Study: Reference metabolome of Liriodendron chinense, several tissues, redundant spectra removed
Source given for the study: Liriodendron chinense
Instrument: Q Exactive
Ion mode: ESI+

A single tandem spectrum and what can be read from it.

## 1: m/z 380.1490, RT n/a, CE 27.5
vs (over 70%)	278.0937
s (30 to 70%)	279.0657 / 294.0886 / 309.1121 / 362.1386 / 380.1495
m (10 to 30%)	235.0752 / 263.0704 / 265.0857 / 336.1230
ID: Best ion formula, uncertain: C22H22NO5+.
Annotated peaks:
- m/z 380.1495 C22H22NO5+ precursor
- m/z 362.1386 C22H20NO4+ loss of H2O
- m/z 336.1230 C20H18NO4+ loss of C2H4O
- m/z 309.1121 C19H17O4+ loss of C3H5NO
- m/z 294.0886 C18H14O4+•
- m/z 279.0657 C17H11O4+
- m/z 278.0937 C18H14O3+•
- m/z 265.0857 C17H13O3+
- m/z 263.0704 C17H11O3+
- m/z 235.0752 C16H11O2+
